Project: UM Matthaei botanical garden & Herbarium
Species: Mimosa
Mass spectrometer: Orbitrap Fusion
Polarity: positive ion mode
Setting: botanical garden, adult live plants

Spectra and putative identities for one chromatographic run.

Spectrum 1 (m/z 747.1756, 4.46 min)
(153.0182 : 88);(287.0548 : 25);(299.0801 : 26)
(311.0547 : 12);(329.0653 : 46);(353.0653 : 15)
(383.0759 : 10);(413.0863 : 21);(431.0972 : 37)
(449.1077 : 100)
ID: Likely formula C34H34O19 ([M+H]+, ion C34H35O19+). Class: Flavonoids. (p = 0.99).
Assigned peaks: 287.0548 C15H11O6+ | 329.0653 C17H13O7+ | 353.0653 C19H13O7+ | 383.0759 C20H15O8+ | 431.0972 C21H19O10+ | 449.1077 C21H21O11+

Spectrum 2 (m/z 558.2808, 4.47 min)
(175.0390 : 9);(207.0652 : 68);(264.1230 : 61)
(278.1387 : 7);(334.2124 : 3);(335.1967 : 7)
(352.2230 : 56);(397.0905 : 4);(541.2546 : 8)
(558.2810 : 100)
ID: Likely formula C29H39N3O8 ([M+H]+, ion C29H40N3O8+). (p = 1.00).
Assigned peaks: 175.0390 C10H7O3+ | 207.0652 C11H11O4+ | 264.1230 C14H18NO4+ | 278.1387 C15H20NO4+ | 334.2124 C18H28N3O3+ | 335.1967 C18H27N2O4+ | 352.2230 C18H30N3O4+ | 541.2546 C29H37N2O8+ | 558.2810 C29H40N3O8+ (precursor)
Candidates for C29H39N3O8 [M+H]+, with the chance of each: N(1),N(8)-bis(sinapoyl)-spermidine, COc1cc(C=CC(=O)NCCCCNCCCNC(=O)C=Cc2cc(OC)c(O)c(OC)c2)cc(OC)c1O: 0.54 | COc1cc(C=CC(=O)NCCCCN(CCCN)C(=O)C=Cc2cc(OC)c(O)c(OC)c2)cc(OC)c1O: 0.11 | COc1cc(C=CC(=O)NCCCN(CCCCN)C(=O)C=Cc2cc(OC)c(O)c(OC)c2)cc(OC)c1O: 0.09 | something else: 0.26

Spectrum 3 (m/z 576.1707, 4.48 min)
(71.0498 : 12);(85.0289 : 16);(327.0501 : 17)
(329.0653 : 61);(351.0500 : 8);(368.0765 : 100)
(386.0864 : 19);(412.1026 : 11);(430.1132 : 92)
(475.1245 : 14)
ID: Ion formula probably C27H30NO13+. (p = 0.68).
Assigned peaks: 71.0498 C4H7O+ | 85.0289 C4H5O2+ | 327.0501 C17H11O7+ | 329.0653 C17H13O7+ | 351.0500 C19H11O7+ | 368.0765 C19H14NO7+ | 386.0864 C16H18O11+• | 412.1026 C21H18NO8+ | 430.1132 C21H20NO9+ | 475.1245 C23H23O11+

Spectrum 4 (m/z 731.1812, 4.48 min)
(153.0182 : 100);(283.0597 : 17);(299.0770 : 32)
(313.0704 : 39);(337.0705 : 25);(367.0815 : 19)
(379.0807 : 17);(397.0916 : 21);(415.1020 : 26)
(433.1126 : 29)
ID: Likely formula C34H34O18 ([M+H]+, ion C34H35O18+). Class: Flavonoids. (p = 1.00).
Assigned peaks: 299.0770 C13H15O8+ | 313.0704 C17H13O6+ | 337.0705 C19H13O6+ | 367.0815 C20H15O7+ | 397.0916 C21H17O8+ | 415.1020 C21H19O9+ | 433.1126 C21H21O10+

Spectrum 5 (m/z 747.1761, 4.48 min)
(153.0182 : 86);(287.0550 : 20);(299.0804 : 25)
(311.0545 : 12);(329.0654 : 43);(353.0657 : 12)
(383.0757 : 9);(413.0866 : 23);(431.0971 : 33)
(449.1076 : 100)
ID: Likely formula C34H34O19 ([M+H]+, ion C34H35O19+). Class: Flavonoids. (p = 0.99).
Assigned peaks: 287.0550 C15H11O6+ | 329.0654 C17H13O7+ | 353.0657 C19H13O7+ | 413.0866 C21H17O9+ | 431.0971 C21H19O10+ | 449.1076 C21H21O11+

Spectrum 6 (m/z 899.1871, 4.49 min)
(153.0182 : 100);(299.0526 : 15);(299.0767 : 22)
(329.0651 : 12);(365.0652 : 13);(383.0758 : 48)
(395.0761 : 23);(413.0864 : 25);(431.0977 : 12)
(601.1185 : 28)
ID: Likely formula C41H38O23 ([M+H]+, ion C41H39O23+). Class: Flavonoids. (p = 0.95).
Assigned peaks: 299.0767 C13H15O8+ | 395.0761 C21H15O8+ | 413.0864 C21H17O9+ | 431.0977 C21H19O10+ | 601.1185 C28H25O15+

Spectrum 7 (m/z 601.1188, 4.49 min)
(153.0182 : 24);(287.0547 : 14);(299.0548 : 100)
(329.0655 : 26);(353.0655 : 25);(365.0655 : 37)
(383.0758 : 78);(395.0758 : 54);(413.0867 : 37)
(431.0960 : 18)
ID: Likely formula C28H24O15 ([M+H]+, ion C28H25O15+). (p = 1.00).
Assigned peaks: 299.0548 C16H11O6+ | 329.0655 C17H13O7+ | 353.0655 C19H13O7+ | 365.0655 C20H13O7+ | 395.0758 C21H15O8+ | 413.0867 C21H17O9+
Candidates for C28H24O15 [M+H]+, with the chance of each: 2''-O-Galloylisoorientin, O=C(OC1C(c2c(O)cc3oc(-c4ccc(O)c(O)c4)cc(=O)c3c2O)OC(CO)C(O)C1O)c1cc(O)c(O)c(O)c1: 0.12 | O=C(OC1C(O)C(CO)OC(c2c(O)cc3oc(-c4ccc(O)c(O)c4)cc(=O)c3c2O)C1O)c1cc(O)c(O)c(O)c1 (in silico): 0.07 | something else: 0.81

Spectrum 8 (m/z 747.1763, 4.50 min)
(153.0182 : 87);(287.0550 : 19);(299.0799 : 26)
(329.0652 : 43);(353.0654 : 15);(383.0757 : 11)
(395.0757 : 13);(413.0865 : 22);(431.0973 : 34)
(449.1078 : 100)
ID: Likely formula C34H34O19 ([M+H]+, ion C34H35O19+). Class: Flavonoids. (p = 0.99).
Assigned peaks: 287.0550 C15H11O6+ | 353.0654 C19H13O7+ | 413.0865 C21H17O9+ | 431.0973 C21H19O10+ | 449.1078 C21H21O11+

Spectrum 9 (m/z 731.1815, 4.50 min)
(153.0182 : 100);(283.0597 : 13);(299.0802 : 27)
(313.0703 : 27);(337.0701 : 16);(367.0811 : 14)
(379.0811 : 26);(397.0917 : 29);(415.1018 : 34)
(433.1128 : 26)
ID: Likely formula C34H34O18 ([M+H]+, ion C34H35O18+). Class: Flavonoids. (p = 1.00).
Assigned peaks: 367.0811 C20H15O7+ | 379.0811 C21H15O7+ | 397.0917 C21H17O8+ | 433.1128 C21H21O10+

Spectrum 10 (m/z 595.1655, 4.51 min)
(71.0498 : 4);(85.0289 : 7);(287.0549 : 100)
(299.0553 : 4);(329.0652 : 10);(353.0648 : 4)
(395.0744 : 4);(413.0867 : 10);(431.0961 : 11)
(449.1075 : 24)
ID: The ion is C27H31O15+. Class: Flavonoids. (p = 1.00).
Assigned peaks: 71.0498 C4H7O+ | 85.0289 C4H5O2+ | 287.0549 C15H11O6+ | 413.0867 C21H17O9+ | 449.1075 C21H21O11+

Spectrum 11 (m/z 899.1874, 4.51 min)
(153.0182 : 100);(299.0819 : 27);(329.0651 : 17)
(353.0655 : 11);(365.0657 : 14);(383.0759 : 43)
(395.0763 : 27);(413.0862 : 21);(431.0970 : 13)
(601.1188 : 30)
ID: Likely formula C41H38O23 ([M+H]+, ion C41H39O23+). Class: Flavonoids. (p = 0.95).
Assigned peaks: 353.0655 C19H13O7+ | 365.0657 C20H13O7+ | 383.0759 C20H15O8+ | 395.0763 C21H15O8+ | 431.0970 C21H19O10+ | 601.1188 C28H25O15+

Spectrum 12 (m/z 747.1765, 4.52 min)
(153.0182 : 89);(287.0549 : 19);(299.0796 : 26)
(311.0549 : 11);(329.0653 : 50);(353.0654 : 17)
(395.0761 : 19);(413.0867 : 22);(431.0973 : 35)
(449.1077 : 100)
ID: Likely formula C34H34O19 ([M+H]+, ion C34H35O19+). Class: Flavonoids. (p = 0.99).
Assigned peaks: 287.0549 C15H11O6+ | 311.0549 C17H11O6+ | 329.0653 C17H13O7+ | 353.0654 C19H13O7+ | 395.0761 C21H15O8+ | 413.0867 C21H17O9+ | 431.0973 C21H19O10+ | 449.1077 C21H21O11+

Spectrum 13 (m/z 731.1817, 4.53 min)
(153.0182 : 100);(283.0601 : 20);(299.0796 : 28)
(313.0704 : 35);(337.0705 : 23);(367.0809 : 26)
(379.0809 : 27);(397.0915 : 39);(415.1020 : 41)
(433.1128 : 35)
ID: Likely formula C34H34O18 ([M+H]+, ion C34H35O18+). Class: Flavonoids. (p = 1.00).
Assigned peaks: 283.0601 C16H11O5+ | 313.0704 C17H13O6+ | 337.0705 C19H13O6+ | 367.0809 C20H15O7+ | 397.0915 C21H17O8+ | 415.1020 C21H19O9+ | 433.1128 C21H21O10+

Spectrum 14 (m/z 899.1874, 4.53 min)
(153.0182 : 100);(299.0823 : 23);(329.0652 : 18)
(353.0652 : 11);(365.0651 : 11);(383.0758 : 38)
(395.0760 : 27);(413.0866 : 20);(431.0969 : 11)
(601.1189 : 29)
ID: Likely formula C41H38O23 ([M+H]+, ion C41H39O23+). Class: Flavonoids. (p = 0.95).
Assigned peaks: 383.0758 C20H15O8+ | 395.0760 C21H15O8+ | 413.0866 C21H17O9+ | 431.0969 C21H19O10+ | 601.1189 C28H25O15+

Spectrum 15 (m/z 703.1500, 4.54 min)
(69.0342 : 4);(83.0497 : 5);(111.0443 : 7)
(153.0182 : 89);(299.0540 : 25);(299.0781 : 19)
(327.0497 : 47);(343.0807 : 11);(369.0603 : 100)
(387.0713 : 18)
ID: The ion is C32H31O18+. (p = 0.91).
Assigned peaks: 69.0342 C4H5O+ | 83.0497 C5H7O+ | 111.0443 C6H7O2+ | 299.0781 C13H15O8+ | 327.0497 C17H11O7+ | 369.0603 C19H13O8+ | 387.0713 C19H15O9+

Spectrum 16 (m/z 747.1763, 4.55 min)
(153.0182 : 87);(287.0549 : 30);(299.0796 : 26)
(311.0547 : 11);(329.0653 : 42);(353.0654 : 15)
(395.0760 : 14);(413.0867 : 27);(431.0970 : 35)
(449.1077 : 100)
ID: Likely formula C34H34O19 ([M+H]+, ion C34H35O19+). Class: Flavonoids. (p = 0.99).
Assigned peaks: 287.0549 C15H11O6+ | 311.0547 C17H11O6+ | 329.0653 C17H13O7+ | 353.0654 C19H13O7+ | 395.0760 C21H15O8+ | 413.0867 C21H17O9+ | 431.0970 C21H19O10+ | 449.1077 C21H21O11+

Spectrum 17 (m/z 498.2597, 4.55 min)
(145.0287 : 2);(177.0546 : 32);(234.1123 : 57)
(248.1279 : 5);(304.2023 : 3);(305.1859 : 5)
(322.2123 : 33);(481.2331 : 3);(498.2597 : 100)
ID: Putatively Di-feruloyl-spermidine (C27H35N3O6, [M+H]+): COc1cc(C=CC(=O)NCCCCNCCCNC(=O)C=Cc2ccc(O)c(OC)c2)ccc1O. Belongs to Phenols.
Assigned peaks: 145.0287 C9H5O2+ | 177.0546 C10H9O3+ feruloyl acylium | 234.1123 C13H16NO3+ (piece *CCCNC(=O)C=Cc1ccc(O)c(OC)c1) | 305.1859 C17H25N2O3+ | 322.2123 C17H28N3O3+ | 498.2597 C27H36N3O6+ (precursor)

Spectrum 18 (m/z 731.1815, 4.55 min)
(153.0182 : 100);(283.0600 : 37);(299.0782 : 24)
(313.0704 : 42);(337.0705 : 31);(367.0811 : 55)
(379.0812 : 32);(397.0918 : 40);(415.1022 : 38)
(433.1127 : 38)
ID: Likely formula C34H34O18 ([M+H]+, ion C34H35O18+). Class: Flavonoids. (p = 0.99).
Assigned peaks: 283.0600 C16H11O5+ | 299.0782 C13H15O8+ | 313.0704 C17H13O6+ | 337.0705 C19H13O6+ | 367.0811 C20H15O7+ | 379.0812 C21H15O7+ | 397.0918 C21H17O8+ | 415.1022 C21H19O9+ | 433.1127 C21H21O10+

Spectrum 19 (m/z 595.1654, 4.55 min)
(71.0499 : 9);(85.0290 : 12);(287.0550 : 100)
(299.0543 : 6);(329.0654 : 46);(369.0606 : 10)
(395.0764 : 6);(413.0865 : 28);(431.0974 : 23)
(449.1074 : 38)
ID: The ion is C27H31O15+. Class: Flavonoids. (p = 1.00).
Assigned peaks: 71.0499 C4H7O+ | 85.0290 C4H5O2+ | 287.0550 C15H11O6+ | 329.0654 C17H13O7+ | 369.0606 C19H13O8+ | 413.0865 C21H17O9+ | 431.0974 C21H19O10+

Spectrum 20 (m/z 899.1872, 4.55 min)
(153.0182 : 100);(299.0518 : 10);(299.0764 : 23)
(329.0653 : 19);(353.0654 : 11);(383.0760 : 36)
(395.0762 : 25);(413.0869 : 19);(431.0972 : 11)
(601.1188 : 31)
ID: Likely formula C41H38O23 ([M+H]+, ion C41H39O23+). Class: Flavonoids. (p = 0.95).
Assigned peaks: 299.0764 C13H15O8+ | 329.0653 C17H13O7+ | 353.0654 C19H13O7+ | 383.0760 C20H15O8+ | 395.0762 C21H15O8+ | 413.0869 C21H17O9+ | 431.0972 C21H19O10+ | 601.1188 C28H25O15+

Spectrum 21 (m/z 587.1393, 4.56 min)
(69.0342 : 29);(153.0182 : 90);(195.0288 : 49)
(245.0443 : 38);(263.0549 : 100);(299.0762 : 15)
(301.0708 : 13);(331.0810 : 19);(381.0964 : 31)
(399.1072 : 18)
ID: Likely formula C28H26O14 ([M+H]+, ion C28H27O14+). Class: Flavonoids. (p = 0.99).
Assigned peaks: 69.0342 C4H5O+ | 195.0288 C9H7O5+ | 245.0443 C13H9O5+ | 263.0549 C13H11O6+ | 299.0762 C13H15O8+ | 301.0708 C16H13O6+ | 331.0810 C17H15O7+ | 399.1072 C21H19O8+

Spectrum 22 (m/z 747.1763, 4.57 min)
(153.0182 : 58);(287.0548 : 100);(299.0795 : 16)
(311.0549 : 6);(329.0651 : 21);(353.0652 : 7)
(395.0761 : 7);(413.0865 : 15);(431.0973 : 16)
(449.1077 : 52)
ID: Likely formula C34H34O19 ([M+H]+, ion C34H35O19+). Class: Flavonoids. (p = 0.98).
Assigned peaks: 287.0548 C15H11O6+ | 311.0549 C17H11O6+ | 395.0761 C21H15O8+ | 413.0865 C21H17O9+ | 431.0973 C21H19O10+ | 449.1077 C21H21O11+

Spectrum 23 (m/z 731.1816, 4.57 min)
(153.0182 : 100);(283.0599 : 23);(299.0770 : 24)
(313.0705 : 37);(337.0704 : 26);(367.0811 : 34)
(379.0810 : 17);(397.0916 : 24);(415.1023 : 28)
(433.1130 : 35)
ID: Likely formula C34H34O18 ([M+H]+, ion C34H35O18+). Class: Flavonoids. (p = 0.99).
Assigned peaks: 283.0599 C16H11O5+ | 299.0770 C13H15O8+ | 313.0705 C17H13O6+ | 337.0704 C19H13O6+ | 367.0811 C20H15O7+ | 379.0810 C21H15O7+ | 397.0916 C21H17O8+ | 415.1023 C21H19O9+ | 433.1130 C21H21O10+

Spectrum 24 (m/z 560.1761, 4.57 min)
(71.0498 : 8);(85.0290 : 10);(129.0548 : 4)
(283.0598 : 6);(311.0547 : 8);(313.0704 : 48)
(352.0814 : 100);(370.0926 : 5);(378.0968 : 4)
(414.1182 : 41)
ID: Likely formula C27H29NO12 ([M+H]+, ion C27H30NO12+). Class: Flavonoids. (p = 0.92).
Assigned peaks: 71.0498 C4H7O+ | 85.0290 C4H5O2+ | 311.0547 C17H11O6+ | 313.0704 C17H13O6+ | 352.0814 C19H14NO6+ | 370.0926 C19H16NO7+ | 414.1182 C21H20NO8+

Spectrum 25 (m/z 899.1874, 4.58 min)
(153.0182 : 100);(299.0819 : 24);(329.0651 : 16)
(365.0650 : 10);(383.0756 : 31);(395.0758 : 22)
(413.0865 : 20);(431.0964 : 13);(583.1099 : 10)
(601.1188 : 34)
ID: Likely formula C41H38O23 ([M+H]+, ion C41H39O23+). Class: Flavonoids. (p = 0.95).
Assigned peaks: 395.0758 C21H15O8+ | 413.0865 C21H17O9+ | 583.1099 C28H23O14+ | 601.1188 C28H25O15+

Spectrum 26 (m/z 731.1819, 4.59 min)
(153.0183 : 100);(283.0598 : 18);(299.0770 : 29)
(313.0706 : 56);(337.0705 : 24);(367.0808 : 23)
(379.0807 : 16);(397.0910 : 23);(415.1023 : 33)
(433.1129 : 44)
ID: Likely formula C34H34O18 ([M+H]+, ion C34H35O18+). Class: Flavonoids. (p = 1.00).
Assigned peaks: 299.0770 C13H15O8+ | 313.0706 C17H13O6+ | 337.0705 C19H13O6+ | 415.1023 C21H19O9+ | 433.1129 C21H21O10+

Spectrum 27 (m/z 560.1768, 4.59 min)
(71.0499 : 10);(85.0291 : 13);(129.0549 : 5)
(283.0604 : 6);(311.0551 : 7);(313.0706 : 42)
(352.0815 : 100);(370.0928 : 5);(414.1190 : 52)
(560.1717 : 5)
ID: Likely formula C27H29NO12 ([M+H]+, ion C27H30NO12+). Class: Flavonoids. (p = 0.91).
Assigned peaks: 71.0499 C4H7O+ | 85.0291 C4H5O2+ | 129.0549 C6H9O3+ | 283.0604 C16H11O5+ | 311.0551 C17H11O6+ | 313.0706 C17H13O6+ | 352.0815 C19H14NO6+ | 370.0928 C19H16NO7+ | 414.1190 C21H20NO8+ | 560.1717 C27H30NO12+ (precursor)

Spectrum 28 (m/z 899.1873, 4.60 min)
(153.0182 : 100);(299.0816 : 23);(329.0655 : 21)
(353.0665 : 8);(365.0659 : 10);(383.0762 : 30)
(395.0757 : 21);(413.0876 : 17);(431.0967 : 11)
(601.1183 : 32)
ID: Likely formula C41H38O23 ([M+H]+, ion C41H39O23+). Class: Flavonoids. (p = 0.95).
Assigned peaks: 329.0655 C17H13O7+ | 353.0665 C19H13O7+ | 365.0659 C20H13O7+ | 383.0762 C20H15O8+ | 413.0876 C21H17O9+ | 601.1183 C28H25O15+

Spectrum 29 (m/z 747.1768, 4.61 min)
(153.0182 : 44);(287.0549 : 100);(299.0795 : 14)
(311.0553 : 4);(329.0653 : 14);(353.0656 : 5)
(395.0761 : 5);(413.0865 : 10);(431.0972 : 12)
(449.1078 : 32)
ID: Likely formula C34H34O19 ([M+H]+, ion C34H35O19+). Class: Flavonoids. (p = 0.97).
Assigned peaks: 287.0549 C15H11O6+ | 329.0653 C17H13O7+ | 353.0656 C19H13O7+ | 395.0761 C21H15O8+ | 413.0865 C21H17O9+ | 431.0972 C21H19O10+ | 449.1078 C21H21O11+

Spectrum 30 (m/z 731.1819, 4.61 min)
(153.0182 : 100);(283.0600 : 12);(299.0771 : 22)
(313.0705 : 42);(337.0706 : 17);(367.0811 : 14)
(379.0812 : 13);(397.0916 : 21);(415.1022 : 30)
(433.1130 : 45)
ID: Likely formula C34H34O18 ([M+H]+, ion C34H35O18+). Class: Flavonoids. (p = 1.00).
Assigned peaks: 283.0600 C16H11O5+ | 299.0771 C13H15O8+ | 313.0705 C17H13O6+ | 337.0706 C19H13O6+ | 367.0811 C20H15O7+ | 379.0812 C21H15O7+ | 397.0916 C21H17O8+ | 415.1022 C21H19O9+ | 433.1130 C21H21O10+

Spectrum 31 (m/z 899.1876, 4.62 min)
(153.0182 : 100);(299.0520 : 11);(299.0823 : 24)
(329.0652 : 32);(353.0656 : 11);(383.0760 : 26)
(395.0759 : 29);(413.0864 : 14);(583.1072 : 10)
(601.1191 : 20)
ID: Likely formula C41H38O23 ([M+H]+, ion C41H39O23+). Class: Flavonoids. (p = 0.95).
Assigned peaks: 353.0656 C19H13O7+ | 383.0760 C20H15O8+ | 395.0759 C21H15O8+ | 413.0864 C21H17O9+ | 601.1191 C28H25O15+

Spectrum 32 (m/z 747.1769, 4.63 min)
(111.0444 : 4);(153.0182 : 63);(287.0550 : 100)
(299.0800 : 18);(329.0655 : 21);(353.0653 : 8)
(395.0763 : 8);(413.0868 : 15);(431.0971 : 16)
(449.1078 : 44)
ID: Likely formula C34H34O19 ([M+H]+, ion C34H35O19+). Class: Flavonoids. (p = 0.98).
Assigned peaks: 111.0444 C6H7O2+ | 287.0550 C15H11O6+ | 329.0655 C17H13O7+ | 353.0653 C19H13O7+ | 395.0763 C21H15O8+ | 413.0868 C21H17O9+ | 431.0971 C21H19O10+ | 449.1078 C21H21O11+

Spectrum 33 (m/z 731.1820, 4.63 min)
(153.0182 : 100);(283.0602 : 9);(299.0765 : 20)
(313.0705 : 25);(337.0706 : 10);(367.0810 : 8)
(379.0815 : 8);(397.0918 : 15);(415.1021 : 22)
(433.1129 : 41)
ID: Likely formula C34H34O18 ([M+H]+, ion C34H35O18+). Class: Flavonoids. (p = 1.00).
Assigned peaks: 283.0602 C16H11O5+ | 299.0765 C13H15O8+ | 313.0705 C17H13O6+ | 337.0706 C19H13O6+ | 367.0810 C20H15O7+ | 379.0815 C21H15O7+ | 397.0918 C21H17O8+ | 415.1021 C21H19O9+ | 433.1129 C21H21O10+

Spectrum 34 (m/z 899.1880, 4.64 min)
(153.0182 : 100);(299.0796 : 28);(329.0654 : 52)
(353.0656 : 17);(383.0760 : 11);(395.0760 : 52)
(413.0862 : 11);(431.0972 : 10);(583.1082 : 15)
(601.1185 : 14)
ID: Likely formula C41H38O23 ([M+H]+, ion C41H39O23+). Class: Flavonoids. (p = 0.95).
Assigned peaks: 329.0654 C17H13O7+ | 353.0656 C19H13O7+ | 383.0760 C20H15O8+ | 395.0760 C21H15O8+ | 431.0972 C21H19O10+ | 583.1082 C28H23O14+ | 601.1185 C28H25O15+

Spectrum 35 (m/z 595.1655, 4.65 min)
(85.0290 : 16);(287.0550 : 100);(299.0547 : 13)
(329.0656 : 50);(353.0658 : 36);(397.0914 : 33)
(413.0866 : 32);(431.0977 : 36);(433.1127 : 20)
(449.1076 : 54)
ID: The ion is C27H31O15+. Class: Flavonoids. (p = 1.00).
Assigned peaks: 85.0290 C4H5O2+ | 287.0550 C15H11O6+ | 329.0656 C17H13O7+ | 353.0658 C19H13O7+ | 413.0866 C21H17O9+ | 431.0977 C21H19O10+ | 433.1127 C21H21O10+ | 449.1076 C21H21O11+

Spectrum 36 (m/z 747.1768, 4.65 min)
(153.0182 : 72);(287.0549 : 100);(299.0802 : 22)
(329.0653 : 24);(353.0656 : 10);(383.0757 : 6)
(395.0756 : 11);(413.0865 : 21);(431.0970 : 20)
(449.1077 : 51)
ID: Likely formula C34H34O19 ([M+H]+, ion C34H35O19+). Class: Flavonoids. (p = 0.99).
Assigned peaks: 287.0549 C15H11O6+ | 353.0656 C19H13O7+ | 413.0865 C21H17O9+ | 431.0970 C21H19O10+ | 449.1077 C21H21O11+

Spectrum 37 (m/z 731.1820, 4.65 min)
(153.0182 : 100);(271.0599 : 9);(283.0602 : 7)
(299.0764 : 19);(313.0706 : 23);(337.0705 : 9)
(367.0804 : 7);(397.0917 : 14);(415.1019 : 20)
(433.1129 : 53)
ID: Likely formula C34H34O18 ([M+H]+, ion C34H35O18+). Class: Flavonoids. (p = 1.00).
Assigned peaks: 271.0599 C15H11O5+ | 283.0602 C16H11O5+ | 299.0764 C13H15O8+ | 313.0706 C17H13O6+ | 337.0705 C19H13O6+ | 397.0917 C21H17O8+ | 433.1129 C21H21O10+

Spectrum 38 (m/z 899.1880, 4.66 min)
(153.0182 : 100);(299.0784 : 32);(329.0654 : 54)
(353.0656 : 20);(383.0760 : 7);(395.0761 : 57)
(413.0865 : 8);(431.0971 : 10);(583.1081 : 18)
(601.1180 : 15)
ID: Likely formula C41H38O23 ([M+H]+, ion C41H39O23+). Class: Flavonoids. (p = 0.95).
Assigned peaks: 299.0784 C13H15O8+ | 329.0654 C17H13O7+ | 353.0656 C19H13O7+ | 383.0760 C20H15O8+ | 395.0761 C21H15O8+ | 413.0865 C21H17O9+ | 431.0971 C21H19O10+ | 583.1081 C28H23O14+
